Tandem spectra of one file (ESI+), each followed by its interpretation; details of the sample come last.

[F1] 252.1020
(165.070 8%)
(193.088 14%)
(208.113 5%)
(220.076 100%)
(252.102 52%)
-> Ion formula C16H14NO2+; adduct and structure open. Eluted at 234 s.
Peak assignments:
- 165.070: C13H9+
- 193.088: C14H11N+•
- 208.113: C15H14N+
- 220.076: C15H10NO+
- 252.102: precursor

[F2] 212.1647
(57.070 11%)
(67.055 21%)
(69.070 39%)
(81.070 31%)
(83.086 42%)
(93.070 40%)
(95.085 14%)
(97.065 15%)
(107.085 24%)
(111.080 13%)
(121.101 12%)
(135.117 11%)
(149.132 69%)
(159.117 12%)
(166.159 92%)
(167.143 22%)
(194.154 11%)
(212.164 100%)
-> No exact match. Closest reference: Dodecanedioic acid, O=C(O)CCCCCCCCCCC(=O)O ([M+H-H2O]+ 213.1485), shifted by -0.9840 (+HN -O). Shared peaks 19, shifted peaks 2. That gives C12H22NO2+. Treat the relationship as a lead only. Eluted at 238 s.
Peak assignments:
- 57.070: C4H9+
- 67.055: C5H7+
- 69.070: C5H9+
- 81.070: C6H9+
- 83.086: C6H11+
- 93.070: C7H9+
- 95.085: C7H11+
- 97.065: C6H9O+
- 107.085: C8H11+
- 111.080: C7H11O+
- 121.101: C9H13+
- 135.117: C10H15+
- 149.132: C11H17+
- 159.117: C12H15+
- 166.159: C11H20N+
- 167.143: C11H19O+
- 212.164: precursor

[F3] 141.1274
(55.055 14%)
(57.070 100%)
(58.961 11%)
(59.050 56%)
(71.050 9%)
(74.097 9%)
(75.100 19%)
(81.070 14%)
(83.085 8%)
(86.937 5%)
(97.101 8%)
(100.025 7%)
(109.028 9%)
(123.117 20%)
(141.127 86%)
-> Ion formula C9H17O+; adduct and structure open. Eluted at 244 s.
Peak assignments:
- 55.055: C4H7+
- 57.070: C4H9+
- 59.050: C3H7O+
- 71.050: C4H7O+
- 81.070: C6H9+
- 83.085: C6H11+
- 97.101: C7H13+
- 123.117: C9H15+
- 141.127: precursor

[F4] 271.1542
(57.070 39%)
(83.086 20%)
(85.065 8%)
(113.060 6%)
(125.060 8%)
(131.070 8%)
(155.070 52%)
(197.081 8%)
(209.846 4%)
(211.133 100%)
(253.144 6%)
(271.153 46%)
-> C14H23O5+; most likely C14H22O5 as [M+H]+. No structure assigned. Eluted at 260 s.
Peak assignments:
- 57.070: C4H9+
- 83.086: C6H11+
- 85.065: C5H9O+
- 113.060: C6H9O2+
- 125.060: C7H9O2+
- 131.070: C6H11O3+
- 155.070: C8H11O3+
- 197.081: C10H13O4+
- 211.133: C12H19O3+
- 253.144: C14H21O4+
- 271.153: precursor

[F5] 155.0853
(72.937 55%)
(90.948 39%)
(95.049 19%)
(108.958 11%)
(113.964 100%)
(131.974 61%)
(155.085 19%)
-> Unassigned. Eluted at 265 s.

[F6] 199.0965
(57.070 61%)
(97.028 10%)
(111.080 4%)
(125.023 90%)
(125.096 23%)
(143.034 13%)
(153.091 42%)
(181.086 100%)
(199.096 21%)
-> C10H15O4+; most likely C10H14O4 as [M+H]+. No structure assigned. Eluted at 302 s.
Peak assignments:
- 57.070: C4H9+
- 97.028: C5H5O2+
- 111.080: C7H11O+
- 125.023: C6H5O3+
- 125.096: C8H13O+
- 143.034: C6H7O4+
- 153.091: C9H13O2+
- 181.086: C10H13O3+
- 199.096: precursor

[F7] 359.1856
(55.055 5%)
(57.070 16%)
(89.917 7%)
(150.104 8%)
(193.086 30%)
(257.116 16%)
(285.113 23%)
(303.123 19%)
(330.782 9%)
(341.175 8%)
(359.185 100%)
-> Ion formula C21H27O5+; adduct and structure open. Eluted at 354 s.
Peak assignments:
- 55.055: C4H7+
- 57.070: C4H9+
- 150.104: C10H14O+•
- 193.086: C11H13O3+
- 257.116: C16H17O3+
- 285.113: C17H17O4+
- 303.123: C17H19O5+
- 341.175: C21H25O4+
- 359.185: precursor

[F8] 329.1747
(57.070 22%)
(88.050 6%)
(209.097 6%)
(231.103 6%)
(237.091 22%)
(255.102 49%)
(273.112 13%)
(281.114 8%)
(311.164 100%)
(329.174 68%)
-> C20H25O4+; most likely C20H24O4 as [M+H]+. No structure assigned. Eluted at 364 s.
Peak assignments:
- 57.070: C4H9+
- 255.102: C16H15O3+
- 273.112: C16H17O4+
- 311.164: C20H23O3+
- 329.174: precursor

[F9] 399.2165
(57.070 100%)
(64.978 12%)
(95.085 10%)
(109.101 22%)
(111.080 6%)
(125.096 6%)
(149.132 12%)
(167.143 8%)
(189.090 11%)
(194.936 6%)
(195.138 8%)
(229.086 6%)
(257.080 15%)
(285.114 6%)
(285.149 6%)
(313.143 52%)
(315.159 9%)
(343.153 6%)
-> Ion formula C24H31O5+; adduct and structure open. Eluted at 365 s.
Peak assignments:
- 57.070: C4H9+
- 95.085: C7H11+
- 109.101: C8H13+
- 111.080: C7H11O+
- 125.096: C8H13O+
- 149.132: C11H17+
- 167.143: C11H19O+
- 189.090: C12H13O2+
- 195.138: C12H19O2+
- 229.086: C14H13O3+
- 285.149: C18H21O3+
- 313.143: C19H21O4+
- 315.159: C19H23O4+
- 343.153: C20H23O5+

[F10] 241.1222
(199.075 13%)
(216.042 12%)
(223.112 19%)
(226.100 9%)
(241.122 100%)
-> Ion formula C16H17O2+; adduct and structure open. Eluted at 413 s.
Possible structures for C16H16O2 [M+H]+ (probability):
- 8,8-dimethyl-6,7-dihydro-5H-phenanthrene-3,4-dione, CC1(C)CCCc2c1ccc1c2C(=O)C(=O)C=C1, p=0.06
- 3-demethyl-5-methylmenaquinone, CC(C)=CCC1=CC(=O)c2c(C)cccc2C1=O, p=0.06
- 3,6,9-trimethyl-5,6-dihydro-4H-phenalene-1,2-dione, CC1=C2CCC(C)c3ccc(C)c(c32)C(=O)C1=O, p=0.03
- not listed, p=0.85
Peak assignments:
- 199.075: C13H11O2+
- 223.112: C16H15O+
- 241.122: precursor

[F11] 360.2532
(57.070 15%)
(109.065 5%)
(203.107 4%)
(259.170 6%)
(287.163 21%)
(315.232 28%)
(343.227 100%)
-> Ion formula C22H34NO3+; adduct and structure open. Eluted at 415 s.
Peak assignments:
- 57.070: C4H9+
- 109.065: C7H9O+
- 203.107: C13H15O2+
- 259.170: C17H23O2+
- 287.163: C18H23O3+
- 315.232: C21H31O2+
- 343.227: C22H31O3+

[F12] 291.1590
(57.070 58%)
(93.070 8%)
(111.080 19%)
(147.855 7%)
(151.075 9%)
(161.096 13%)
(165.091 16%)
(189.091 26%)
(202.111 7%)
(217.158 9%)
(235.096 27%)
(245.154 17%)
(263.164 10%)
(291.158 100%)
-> Ion formula C17H23O4+; adduct and structure open. Eluted at 416 s.
Peak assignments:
- 57.070: C4H9+
- 93.070: C7H9+
- 111.080: C7H11O+
- 151.075: C9H11O2+
- 161.096: C11H13O+
- 165.091: C10H13O2+
- 189.091: C12H13O2+
- 217.158: C15H21O+
- 235.096: C13H15O4+
- 245.154: C16H21O2+
- 263.164: C16H23O3+
- 291.158: precursor

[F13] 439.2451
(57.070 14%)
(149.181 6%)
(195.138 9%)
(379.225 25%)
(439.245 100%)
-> Ion formula C25H36NaO5+; adduct and structure open. Eluted at 417 s.
Peak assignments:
- 57.070: C4H9+
- 195.138: C12H19O2+
- 379.225: C23H32NaO3+
- 439.245: precursor

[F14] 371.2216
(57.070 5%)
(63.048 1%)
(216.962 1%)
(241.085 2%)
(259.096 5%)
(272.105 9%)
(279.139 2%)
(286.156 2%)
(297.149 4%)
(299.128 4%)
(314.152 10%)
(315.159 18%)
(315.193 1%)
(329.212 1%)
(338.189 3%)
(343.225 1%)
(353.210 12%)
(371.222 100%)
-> Ion formula C23H31O4+; adduct and structure open. Eluted at 418 s.
Peak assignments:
- 57.070: C4H9+
- 259.096: C15H15O4+
- 272.105: C16H16O4+•
- 286.156: C18H22O3+•
- 297.149: C19H21O3+
- 299.128: C18H19O4+
- 314.152: C19H22O4+•
- 315.159: C19H23O4+
- 329.212: C21H29O3+
- 338.189: C22H26O3+•
- 343.225: C22H31O3+
- 353.210: C23H29O3+
- 371.222: precursor

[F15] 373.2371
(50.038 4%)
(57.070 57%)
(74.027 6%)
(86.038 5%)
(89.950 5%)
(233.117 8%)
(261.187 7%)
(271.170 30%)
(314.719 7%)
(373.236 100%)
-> Ion formula C23H33O4+; adduct and structure open. Eluted at 422 s.
Possible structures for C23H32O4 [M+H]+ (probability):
- CC(C)=CCC12CC3C(C)(C)CCC3(C(=O)C(C(=O)CC(C)C)=C1O)C2=O, p=0.16
- CCCCC(=O)Oc1cc(O)cc2c1C1CCC3(C)C(O)CCC3C1CC2, p=0.10
- CC(C)(C)C(=O)Oc1cc(O)cc2c1C1CCC3(C)C(O)CCC3C1CC2, p=0.09
- not listed, p=0.65
Peak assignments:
- 57.070: C4H9+
- 233.117: C14H17O3+
- 271.170: C18H23O2+
- 373.236: precursor

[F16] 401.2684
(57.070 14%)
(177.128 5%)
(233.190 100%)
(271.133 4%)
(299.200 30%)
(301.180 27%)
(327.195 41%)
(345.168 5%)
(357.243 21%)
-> C25H37O4+; most likely C25H36O4 as [M+H]+. No structure assigned. Eluted at 426 s.
Peak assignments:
- 57.070: C4H9+
- 177.128: C12H17O+
- 233.190: C16H25O+
- 271.133: C17H19O3+
- 299.200: C20H27O2+
- 301.180: C19H25O3+
- 327.195: C21H27O3+
- 357.243: C23H33O3+

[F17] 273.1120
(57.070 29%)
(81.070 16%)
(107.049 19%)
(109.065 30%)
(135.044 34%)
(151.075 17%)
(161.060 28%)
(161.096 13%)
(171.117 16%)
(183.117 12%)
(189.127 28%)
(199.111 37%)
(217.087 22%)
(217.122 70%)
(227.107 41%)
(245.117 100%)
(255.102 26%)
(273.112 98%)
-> Ion formula C16H17O4+; adduct and structure open. Eluted at 428 s.
Peak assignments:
- 57.070: C4H9+
- 81.070: C6H9+
- 107.049: C7H7O+
- 109.065: C7H9O+
- 135.044: C8H7O2+
- 151.075: C9H11O2+
- 161.060: C10H9O2+
- 161.096: C11H13O+
- 171.117: C13H15+
- 183.117: C14H15+
- 189.127: C13H17O+
- 199.111: C14H15O+
- 217.122: C14H17O2+
- 227.107: C15H15O2+
- 245.117: C15H17O3+
- 255.102: C16H15O3+
- 273.112: precursor

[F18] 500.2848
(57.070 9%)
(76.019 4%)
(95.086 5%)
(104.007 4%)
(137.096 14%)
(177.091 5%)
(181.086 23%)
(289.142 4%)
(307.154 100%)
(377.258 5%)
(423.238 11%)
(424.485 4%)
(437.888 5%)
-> Best formula C24H36F3N5O3 as [M+H]+; not identified further. Eluted at 430 s.
Peak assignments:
- 57.070: C4H9+
- 76.019: C2H3FNO+
- 95.086: C7H11+
- 177.091: C11H13O2+
- 181.086: C10H13O3+
- 289.142: C15H20F3O2+
- 307.154: C18H20F3N+•

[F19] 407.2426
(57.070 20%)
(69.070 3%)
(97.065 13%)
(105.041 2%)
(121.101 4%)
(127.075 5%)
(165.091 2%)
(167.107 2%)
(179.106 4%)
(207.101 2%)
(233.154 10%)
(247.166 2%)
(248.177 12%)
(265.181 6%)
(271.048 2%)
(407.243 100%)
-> Ion formula C23H35O6+; adduct and structure open. Eluted at 455 s.
Peak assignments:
- 57.070: C4H9+
- 69.070: C5H9+
- 97.065: C6H9O+
- 121.101: C9H13+
- 127.075: C7H11O2+
- 165.091: C10H13O2+
- 167.107: C10H15O2+
- 179.106: C11H15O2+
- 207.101: C12H15O3+
- 233.154: C15H21O2+
- 248.177: C16H24O2+•
- 265.181: C16H25O3+
- 407.243: precursor

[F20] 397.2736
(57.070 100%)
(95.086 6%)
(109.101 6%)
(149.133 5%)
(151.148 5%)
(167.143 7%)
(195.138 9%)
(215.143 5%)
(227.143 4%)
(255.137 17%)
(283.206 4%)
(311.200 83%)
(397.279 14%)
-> Ion formula C26H37O3+; adduct and structure open. Eluted at 457 s.
Peak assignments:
- 57.070: C4H9+
- 95.086: C7H11+
- 109.101: C8H13+
- 149.133: C11H17+
- 151.148: C11H19+
- 167.143: C11H19O+
- 195.138: C12H19O2+
- 215.143: C15H19O+
- 227.143: C16H19O+
- 255.137: C17H19O2+
- 283.206: C20H27O+
- 311.200: C21H27O2+

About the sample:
Source given for the study: environmental samples
MS platform: Q Exactive
Preparation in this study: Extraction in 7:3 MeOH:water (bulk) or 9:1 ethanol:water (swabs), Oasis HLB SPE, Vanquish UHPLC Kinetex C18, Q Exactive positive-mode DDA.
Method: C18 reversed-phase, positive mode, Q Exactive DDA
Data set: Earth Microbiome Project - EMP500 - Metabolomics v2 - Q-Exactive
